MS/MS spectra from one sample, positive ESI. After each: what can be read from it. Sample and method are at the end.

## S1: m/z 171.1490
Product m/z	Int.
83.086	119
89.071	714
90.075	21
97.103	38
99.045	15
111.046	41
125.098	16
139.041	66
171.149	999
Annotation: Likely formula C9H18N2O ([M+H]+, ion C9H19N2O+). (p = 0.91). RT = 8 s.
Possible structures for C9H18N2O [M+H]+ (probability): 3-Cyclohexyl-1,1-dimethylurea, CN(C)C(=O)NC1CCCCC1 (25%) | 1-Cyclohexyl-3-ethylurea, CCNC(=O)NC1CCCCC1 (5%) | none of these (70%)
Peaks: m/z 83.086 C6H11+ (C3H8N2O lost) | m/z 89.071 C3H9N2O+ (C6H10 lost) | m/z 171.149 C9H19N2O+ precursor

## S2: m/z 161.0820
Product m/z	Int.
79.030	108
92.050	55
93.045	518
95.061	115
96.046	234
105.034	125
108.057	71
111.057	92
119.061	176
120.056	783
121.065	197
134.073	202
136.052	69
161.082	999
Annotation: Composition C8H9N4+; not identified further. (p = 0.97). RT = 8 s.
Peaks: m/z 92.050 C6H6N+ (C2H3N3 lost) | m/z 93.045 C5H5N2+ (C3H4N2 lost) | m/z 95.061 C5H7N2+ (C3H2N2 lost) | m/z 119.061 C7H7N2+ (CH2N2 lost) | m/z 120.056 C6H6N3+ (C2H3N lost) | m/z 161.082 C8H9N4+ precursor

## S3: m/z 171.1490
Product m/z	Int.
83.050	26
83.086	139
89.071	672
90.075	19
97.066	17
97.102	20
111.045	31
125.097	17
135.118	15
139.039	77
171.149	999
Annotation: Likely formula C9H18N2O ([M+H]+, ion C9H19N2O+). (p = 0.91). RT = 13 s.
Possible structures for C9H18N2O [M+H]+ (probability): 3-Cyclohexyl-1,1-dimethylurea, CN(C)C(=O)NC1CCCCC1 (25%) | 1-Cyclohexyl-3-ethylurea, CCNC(=O)NC1CCCCC1 (5%) | none of these (70%)
Peaks: m/z 83.086 C6H11+ (C3H8N2O lost) | m/z 89.071 C3H9N2O+ (C6H10 lost) | m/z 171.149 C9H19N2O+ precursor

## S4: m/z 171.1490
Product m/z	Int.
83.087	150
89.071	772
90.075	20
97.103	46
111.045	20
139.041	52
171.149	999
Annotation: Likely formula C9H18N2O ([M+H]+, ion C9H19N2O+). (p = 0.91). RT = 18 s.
Possible structures for C9H18N2O [M+H]+ (probability): 3-Cyclohexyl-1,1-dimethylurea, CN(C)C(=O)NC1CCCCC1 (25%) | 1-Cyclohexyl-3-ethylurea, CCNC(=O)NC1CCCCC1 (5%) | none of these (70%)
Peaks: m/z 89.071 C3H9N2O+ (C6H10 lost) | m/z 171.149 C9H19N2O+ precursor

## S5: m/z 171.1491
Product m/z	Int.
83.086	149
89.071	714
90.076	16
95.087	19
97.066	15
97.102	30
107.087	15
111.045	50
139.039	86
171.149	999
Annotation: Likely formula C9H18N2O ([M+H]+, ion C9H19N2O+). (p = 0.91). RT = 29 s.
Possible structures for C9H18N2O [M+H]+ (probability): 3-Cyclohexyl-1,1-dimethylurea, CN(C)C(=O)NC1CCCCC1 (25%) | 1-Cyclohexyl-3-ethylurea, CCNC(=O)NC1CCCCC1 (5%) | none of these (70%)
Peaks: m/z 83.086 C6H11+ (C3H8N2O lost) | m/z 89.071 C3H9N2O+ (C6H10 lost) | m/z 97.102 C7H13+ (C2H6N2O lost) | m/z 171.149 C9H19N2O+ precursor

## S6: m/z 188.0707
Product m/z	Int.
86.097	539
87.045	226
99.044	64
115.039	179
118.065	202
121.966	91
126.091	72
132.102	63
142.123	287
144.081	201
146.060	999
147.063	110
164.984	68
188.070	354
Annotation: Composition C11H10NO2+; not identified further. (p = 0.98). RT = 34 s.
Peaks: m/z 99.044 C5H7O2+ (C6H3N lost) | m/z 118.065 C8H8N+ (C3H2O2 lost) | m/z 144.081 C10H10N+ (CO2 lost) | m/z 146.060 C9H8NO+ (C2H2O lost) | m/z 188.070 C11H10NO2+ precursor

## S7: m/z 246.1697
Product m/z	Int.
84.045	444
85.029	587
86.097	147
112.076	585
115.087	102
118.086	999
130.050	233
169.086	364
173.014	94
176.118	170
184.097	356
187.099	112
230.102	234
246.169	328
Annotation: Composition C12H24NO4+; not identified further. (p = 0.92). RT = 34 s.
Peaks: m/z 84.045 C4H6NO+ (C8H18O3 lost) | m/z 85.029 C4H5O2+ (C8H19NO2 lost) | m/z 86.097 C5H12N+ (C7H12O4 lost) | m/z 112.076 C6H10NO+ (C6H14O3 lost) | m/z 118.086 C5H12NO2+ (C7H12O2 lost) | m/z 130.050 C5H8NO3+ (C7H16O lost) | m/z 169.086 C9H13O3+ (C3H11NO lost) | m/z 184.097 C9H14NO3+ (C3H10O lost) | m/z 246.169 C12H24NO4+ precursor

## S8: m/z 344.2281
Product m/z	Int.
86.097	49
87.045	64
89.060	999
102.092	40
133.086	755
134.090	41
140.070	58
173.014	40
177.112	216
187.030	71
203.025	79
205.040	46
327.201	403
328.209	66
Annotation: C14H30O8, seen as [M+NH4]+; assigned to heptaethylene glycol, OCCOCCOCCOCCOCCOCCOCCO. Likely class: Organooxygen compounds. (p = 0.93). RT = 35 s.
Possible structures for C14H30O8 [M+NH4]+ (probability): heptaethylene glycol, OCCOCCOCCOCCOCCOCCOCCO (93%) | none of these (7%)
Peaks: m/z 87.045 C4H7O2+ | m/z 89.060 C4H9O2+ (piece *CCOCCO) | m/z 133.086 C6H13O3+ (piece *CCOCCOCCO) | m/z 177.112 C8H17O4+ (piece *CCOCCOCCOCCO) | m/z 327.201 C14H31O8+ (NH3 lost)

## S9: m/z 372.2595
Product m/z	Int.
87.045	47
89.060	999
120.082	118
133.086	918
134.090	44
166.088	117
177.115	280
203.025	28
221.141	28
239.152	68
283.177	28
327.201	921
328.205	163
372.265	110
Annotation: Composition C16H38NO8+; not identified further. Likely class: Organooxygen compounds. (p = 0.96). RT = 39 s.
Peaks: m/z 87.045 C4H7O2+ | m/z 89.060 C4H9O2+ | m/z 133.086 C6H13O3+ | m/z 177.115 C11H15NO+• | m/z 327.201 C14H31O8+ (C2H7N lost)

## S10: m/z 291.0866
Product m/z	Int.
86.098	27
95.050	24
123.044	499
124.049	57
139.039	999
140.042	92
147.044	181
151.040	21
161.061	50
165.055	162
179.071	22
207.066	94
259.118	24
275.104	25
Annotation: [M+H]+ of epicatechin (C15H14O6); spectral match. Oc1cc(O)c2c(c1)OC(c1ccc(O)c(O)c1)C(O)C2 The isomer 3`,4,4`,5,7-Pentahydroxyflavan (Oc1cc(O)c2c(c1)OC(c1ccc(O)c(O)c1)CC2O) fits about as well. Compound class: Phenylpropanoids and polyketides / Flavonoids. RT = 44 s.
Peaks: m/z 123.044 C7H7O2+ (C8H8O4 lost) | m/z 139.039 C7H7O3+ (C8H8O3 lost) | m/z 147.044 C9H7O2+ (C6H8O4 lost) | m/z 151.040 C8H7O3+ (C7H8O3 lost) | m/z 165.055 C9H9O3+ (C6H6O3 lost) | m/z 179.071 C10H11O3+ (C5H4O3 lost) | m/z 207.066 C11H11O4+ (C4H4O2 lost)

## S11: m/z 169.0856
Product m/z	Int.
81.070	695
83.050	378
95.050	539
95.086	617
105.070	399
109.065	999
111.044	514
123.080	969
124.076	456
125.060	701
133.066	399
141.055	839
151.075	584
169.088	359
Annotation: Composition C9H13O3+; not identified further. (p = 1.00). RT = 44 s.
Peaks: m/z 81.070 C6H9+ (C3H4O3 lost) | m/z 83.050 C5H7O+ (C4H6O2 lost) | m/z 95.050 C6H7O+ (C3H6O2 lost) | m/z 95.086 C7H11+ (C2H2O3 lost) | m/z 105.070 C8H9+ (CH2O2 + H2O lost) | m/z 109.065 C7H9O+ (C2H4O2 lost) | m/z 111.044 C6H7O2+ (C3H6O lost) | m/z 125.060 C7H9O2+ (C2H4O lost) | m/z 141.055 C7H9O3+ (C2H4 lost) | m/z 151.075 C9H11O2+ (H2O lost) | m/z 169.088 C9H13O3+ precursor

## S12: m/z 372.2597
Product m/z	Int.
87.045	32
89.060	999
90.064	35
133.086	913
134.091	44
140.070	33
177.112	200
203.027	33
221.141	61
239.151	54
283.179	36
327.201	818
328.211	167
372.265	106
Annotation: Likely formula C16H34O8 ([M+NH4]+, ion C16H38NO8+). Likely class: Organooxygen compounds. (p = 0.94). RT = 45 s.
Possible structures for C16H34O8 [M+NH4]+ (probability): CCOCCOCCOCCOCCOCCOCCOCCO (20%) | none of these (80%)
Peaks: m/z 89.060 C4H9O2+ | m/z 133.086 C6H13O3+ | m/z 177.112 C8H17O4+ (C8H21NO4 lost) | m/z 239.151 C10H23O6+ (C6H15NO2 lost) | m/z 327.201 C14H31O8+ (C2H7N lost)

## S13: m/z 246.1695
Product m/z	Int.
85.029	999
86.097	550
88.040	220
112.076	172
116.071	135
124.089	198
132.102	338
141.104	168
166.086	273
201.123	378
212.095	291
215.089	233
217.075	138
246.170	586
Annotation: Composition C12H24NO4+; not identified further. (p = 0.99). RT = 46 s.
Peaks: m/z 85.029 C4H5O2+ (C8H19NO2 lost) | m/z 86.097 C5H12N+ (C7H12O4 lost) | m/z 88.040 C3H6NO2+ (C9H18O2 lost) | m/z 112.076 C6H10NO+ (C6H14O3 lost) | m/z 116.071 C5H10NO2+ (C7H14O2 lost) | m/z 132.102 C6H14NO2+ (C6H10O2 lost) | m/z 166.086 C9H12NO2+ (C3H12O2 lost) | m/z 246.170 C12H24NO4+ precursor

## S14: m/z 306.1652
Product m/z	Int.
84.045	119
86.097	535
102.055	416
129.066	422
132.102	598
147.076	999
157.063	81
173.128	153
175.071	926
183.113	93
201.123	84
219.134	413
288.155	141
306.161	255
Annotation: Likely formula C12H23N3O6 ([M+H]+, ion C12H24N3O6+). Likely class: Polypeptides. (p = 0.99). RT = 46 s.
Possible structures for C12H23N3O6 [M+H]+ (probability): Ser-Ser-Leu, CC(C)CC(NC(=O)C(CO)NC(=O)C(N)CO)C(=O)O (49%) | Ser-Ser-Ile, CCC(C)C(NC(=O)C(CO)NC(=O)C(N)CO)C(=O)O (10%) | none of these (41%)
Peaks: m/z 84.045 C4H6NO+ | m/z 86.097 C5H12N+ | m/z 102.055 C4H8NO2+ | m/z 129.066 C5H9N2O2+ (C7H15NO4 lost) | m/z 132.102 C6H14NO2+ (C6H10N2O4 lost) | m/z 147.076 C5H11N2O3+ (C7H13NO3 lost) | m/z 173.128 C8H17N2O2+ (C4H7NO4 lost) | m/z 175.071 C6H11N2O4+ (C6H13NO2 lost) | m/z 183.113 C9H15N2O2+ (C3H9NO4 lost) | m/z 201.123 C9H17N2O3+ (C3H7NO3 lost) | m/z 219.134 C9H19N2O4+ (C3H5NO2 lost) | m/z 288.155 C12H22N3O5+ (H2O lost)

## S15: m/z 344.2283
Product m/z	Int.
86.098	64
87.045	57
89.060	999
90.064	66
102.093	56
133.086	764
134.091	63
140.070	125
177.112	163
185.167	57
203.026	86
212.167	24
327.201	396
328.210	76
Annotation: C14H30O8, seen as [M+NH4]+; assigned to heptaethylene glycol, OCCOCCOCCOCCOCCOCCOCCO. Likely class: Organooxygen compounds. (p = 0.94). RT = 47 s.
Possible structures for C14H30O8 [M+NH4]+ (probability): heptaethylene glycol, OCCOCCOCCOCCOCCOCCOCCO (94%) | none of these (6%)
Peaks: m/z 89.060 C4H9O2+ (piece *CCOCCO) | m/z 133.086 C6H13O3+ (piece *CCOCCOCCO) | m/z 177.112 C8H17O4+ (piece *CCOCCOCCOCCO) | m/z 327.201 C14H31O8+ (NH3 lost)

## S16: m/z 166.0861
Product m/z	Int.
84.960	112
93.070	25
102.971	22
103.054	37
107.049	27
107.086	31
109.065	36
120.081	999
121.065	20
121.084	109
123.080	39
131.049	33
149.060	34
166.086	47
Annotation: Composition C9H12NO2+; not identified further. (p = 1.00). RT = 49 s.
Peaks: m/z 120.081 C8H10N+ (CH2O2 lost) | m/z 166.086 C9H12NO2+ precursor

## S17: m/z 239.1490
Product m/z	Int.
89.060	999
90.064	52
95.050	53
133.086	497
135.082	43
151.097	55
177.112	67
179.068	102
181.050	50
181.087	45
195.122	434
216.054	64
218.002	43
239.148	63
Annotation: Composition C10H23O6+; not identified further. May be an in-source fragment. (p = 0.98). RT = 49 s.
Peaks: m/z 89.060 C4H9O2+ (C6H14O4 lost) | m/z 95.050 C6H7O+ (C4H16O5 lost) | m/z 133.086 C6H13O3+ (C4H10O3 lost) | m/z 151.097 C6H15O4+ (C4H8O2 lost) | m/z 177.112 C8H17O4+ (C2H6O2 lost) | m/z 195.122 C8H19O5+ (C2H4O lost) | m/z 239.148 C10H23O6+ precursor

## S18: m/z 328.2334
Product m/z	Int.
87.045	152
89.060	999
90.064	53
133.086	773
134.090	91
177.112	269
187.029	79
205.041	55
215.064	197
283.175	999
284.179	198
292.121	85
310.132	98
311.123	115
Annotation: Likely formula C14H30O7 ([M+NH4]+, ion C14H34NO7+). Likely class: Organooxygen compounds. (p = 0.90). RT = 51 s.
Possible structures for C14H30O7 [M+NH4]+ (probability): CCOCCOCCOCCOCCOCCOCCO (12%) | CCC(O)COCCOCCOCCOCCOCCO (3%) | none of these (85%)
Peaks: m/z 89.060 C4H9O2+ | m/z 133.086 C6H13O3+ (C8H21NO4 lost) | m/z 177.112 C8H17O4+ (C6H17NO3 lost) | m/z 283.175 C12H27O7+ (C2H7N lost)

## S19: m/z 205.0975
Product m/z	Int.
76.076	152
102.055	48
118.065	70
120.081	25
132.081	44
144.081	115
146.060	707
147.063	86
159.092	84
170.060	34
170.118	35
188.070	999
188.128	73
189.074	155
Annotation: Level 2: Tryptophan | C11H12N2O2 | [M+H]+ | NC(Cc1c[nH]c2ccccc12)C(=O)O Alternative with the same formula: O=C(O)CNCc1c[nH]c2ccccc12. (Organoheterocyclic compounds > Indoles and derivatives). RT = 51 s.
Peaks: m/z 118.065 C8H8N+ (C3H5NO2 lost) | m/z 132.081 C9H10N+ (C2H3NO2 lost) | m/z 144.081 C10H10N+ (CH3NO2 lost) | m/z 146.060 C9H8NO+ (C2H5NO lost) | m/z 159.092 C10H11N2+ (CH2O2 lost) | m/z 170.060 C11H8NO+ (H2O + NH3 lost) | m/z 188.070 C11H10NO2+ (NH3 lost)

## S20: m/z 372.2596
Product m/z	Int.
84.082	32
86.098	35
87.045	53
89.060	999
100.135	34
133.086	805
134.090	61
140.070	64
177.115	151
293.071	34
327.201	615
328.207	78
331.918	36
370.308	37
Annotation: Likely formula C16H34O8 ([M+NH4]+, ion C16H38NO8+). Likely class: Organooxygen compounds. (p = 0.95). RT = 51 s.
Possible structures for C16H34O8 [M+NH4]+ (probability): CCOCCOCCOCCOCCOCCOCCOCCO (30%) | none of these (70%)
Peaks: m/z 89.060 C4H9O2+ | m/z 133.086 C6H13O3+ | m/z 177.115 C11H15NO+• | m/z 327.201 C14H31O8+ (C2H7N lost)

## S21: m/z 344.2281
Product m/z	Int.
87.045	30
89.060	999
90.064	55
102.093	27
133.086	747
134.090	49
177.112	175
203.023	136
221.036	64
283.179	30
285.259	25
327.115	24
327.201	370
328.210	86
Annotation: C14H30O8, seen as [M+NH4]+; assigned to heptaethylene glycol, OCCOCCOCCOCCOCCOCCOCCO. Likely class: Organooxygen compounds. (p = 0.95). RT = 53 s.
Possible structures for C14H30O8 [M+NH4]+ (probability): heptaethylene glycol, OCCOCCOCCOCCOCCOCCOCCO (95%) | none of these (5%)
Peaks: m/z 89.060 C4H9O2+ (piece *CCOCCO) | m/z 133.086 C6H13O3+ (piece *CCOCCOCCO) | m/z 177.112 C8H17O4+ (piece *CCOCCOCCOCCO) | m/z 327.201 C14H31O8+ (NH3 lost)

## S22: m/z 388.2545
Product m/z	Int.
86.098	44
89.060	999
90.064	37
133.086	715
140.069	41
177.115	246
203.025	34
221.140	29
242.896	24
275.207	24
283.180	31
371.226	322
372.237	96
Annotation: Composition C16H38NO9+; not identified further. Likely class: Organooxygen compounds. (p = 0.99). RT = 54 s.
Peaks: m/z 89.060 C4H9O2+ | m/z 133.086 C6H13O3+ | m/z 177.115 C11H15NO+• | m/z 371.226 C16H35O9+ (NH3 lost)

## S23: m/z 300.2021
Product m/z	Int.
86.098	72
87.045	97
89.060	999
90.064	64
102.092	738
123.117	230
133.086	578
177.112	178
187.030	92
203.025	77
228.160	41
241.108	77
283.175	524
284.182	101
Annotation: Composition C12H30NO7+; not identified further. Likely class: Organooxygen compounds. (p = 1.00). RT = 54 s.
Peaks: m/z 89.060 C4H9O2+ | m/z 123.117 C9H15+ (C3H15NO7 lost) | m/z 133.086 C6H13O3+ (C6H17NO4 lost) | m/z 228.160 C12H22NO3+ (H8O4 lost) | m/z 283.175 C12H27O7+ (NH3 lost)

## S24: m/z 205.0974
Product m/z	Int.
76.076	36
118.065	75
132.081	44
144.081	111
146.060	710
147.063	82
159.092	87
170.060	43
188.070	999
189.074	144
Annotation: C11H12N2O2, seen as [M+H]+. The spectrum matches Tryptophan, NC(Cc1c[nH]c2ccccc12)C(=O)O (MSI level 2). Could also be O=C(O)CNCc1c[nH]c2ccccc12. Belongs to Organoheterocyclic compounds / Indoles and derivatives. RT = 57 s.
Peaks: m/z 118.065 C8H8N+ (C3H5NO2 lost) | m/z 132.081 C9H10N+ (C2H3NO2 lost) | m/z 144.081 C10H10N+ (CH3NO2 lost) | m/z 146.060 C9H8NO+ (C2H5NO lost) | m/z 159.092 C10H11N2+ (CH2O2 lost) | m/z 170.060 C11H8NO+ (H2O + NH3 lost) | m/z 188.070 C11H10NO2+ (NH3 lost)

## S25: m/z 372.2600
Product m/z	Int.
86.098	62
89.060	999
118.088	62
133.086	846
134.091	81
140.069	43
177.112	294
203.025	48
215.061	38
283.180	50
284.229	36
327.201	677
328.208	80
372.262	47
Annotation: Likely formula C16H34O8 ([M+NH4]+, ion C16H38NO8+). Likely class: Organooxygen compounds. (p = 0.95). RT = 57 s.
Possible structures for C16H34O8 [M+NH4]+ (probability): CCOCCOCCOCCOCCOCCOCCOCCO (30%) | none of these (70%)
Peaks: m/z 89.060 C4H9O2+ | m/z 133.086 C6H13O3+ | m/z 177.112 C8H17O4+ (C8H21NO4 lost) | m/z 327.201 C14H31O8+ (C2H7N lost) | m/z 372.262 C16H38NO8+ precursor

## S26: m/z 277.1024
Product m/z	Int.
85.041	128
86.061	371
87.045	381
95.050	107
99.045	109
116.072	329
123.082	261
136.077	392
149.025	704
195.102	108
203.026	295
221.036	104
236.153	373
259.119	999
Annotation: Unknown. RT = 58 s

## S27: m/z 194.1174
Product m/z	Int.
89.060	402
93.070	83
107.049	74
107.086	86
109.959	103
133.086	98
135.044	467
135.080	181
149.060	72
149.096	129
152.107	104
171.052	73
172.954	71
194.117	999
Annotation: Composition C11H16NO2+; not identified further. (p = 1.00). RT = 58 s.
Peaks: m/z 93.070 C7H9+ (C4H7NO2 lost) | m/z 107.049 C7H7O+ (C4H9NO lost) | m/z 107.086 C8H11+ (C3H5NO2 lost) | m/z 135.044 C8H7O2+ (C3H9N lost) | m/z 135.080 C9H11O+ (C2H5NO lost) | m/z 149.060 C9H9O2+ (C2H7N lost) | m/z 149.096 C10H13O+ (CH3NO lost) | m/z 152.107 C9H14NO+ (C2H2O lost) | m/z 194.117 C11H16NO2+ precursor

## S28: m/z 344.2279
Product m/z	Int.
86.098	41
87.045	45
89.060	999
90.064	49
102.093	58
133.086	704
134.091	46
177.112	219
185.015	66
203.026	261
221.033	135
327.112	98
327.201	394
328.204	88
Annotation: C14H30O8, seen as [M+NH4]+; assigned to heptaethylene glycol, OCCOCCOCCOCCOCCOCCOCCO. Likely class: Organooxygen compounds. (p = 0.93). RT = 59 s.
Possible structures for C14H30O8 [M+NH4]+ (probability): heptaethylene glycol, OCCOCCOCCOCCOCCOCCOCCO (93%) | none of these (7%)
Peaks: m/z 89.060 C4H9O2+ (piece *CCOCCO) | m/z 133.086 C6H13O3+ (piece *CCOCCOCCO) | m/z 177.112 C8H17O4+ (piece *CCOCCOCCOCCO) | m/z 327.201 C14H31O8+ (NH3 lost)

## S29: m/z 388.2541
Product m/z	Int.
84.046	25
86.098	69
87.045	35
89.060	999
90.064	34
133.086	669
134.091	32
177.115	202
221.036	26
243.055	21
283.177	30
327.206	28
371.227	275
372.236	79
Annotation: Composition C16H38NO9+; not identified further. Likely class: Organooxygen compounds. (p = 0.99). RT = 60 s.
Peaks: m/z 89.060 C4H9O2+ | m/z 133.086 C6H13O3+ | m/z 177.115 C11H15NO+• | m/z 371.227 C16H35O9+ (NH3 lost)

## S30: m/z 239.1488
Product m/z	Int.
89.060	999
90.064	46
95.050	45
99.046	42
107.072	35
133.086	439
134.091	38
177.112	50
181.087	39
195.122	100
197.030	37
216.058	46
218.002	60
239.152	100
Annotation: Composition C10H23O6+; not identified further. Likely class: Organooxygen compounds. May be an in-source fragment. (p = 0.99). RT = 61 s.
Peaks: m/z 89.060 C4H9O2+ (C6H14O4 lost) | m/z 95.050 C6H7O+ (C4H16O5 lost) | m/z 133.086 C6H13O3+ (C4H10O3 lost) | m/z 177.112 C8H17O4+ (C2H6O2 lost) | m/z 195.122 C8H19O5+ (C2H4O lost) | m/z 239.152 C10H23O6+ precursor

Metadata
Listed for the study as a whole: Homo sapiens, environmental samples
Mass spectrometer: Orbitrap (Q-Exactive)
Preparation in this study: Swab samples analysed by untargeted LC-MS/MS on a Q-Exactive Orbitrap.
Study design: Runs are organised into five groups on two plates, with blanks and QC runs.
Material: swab
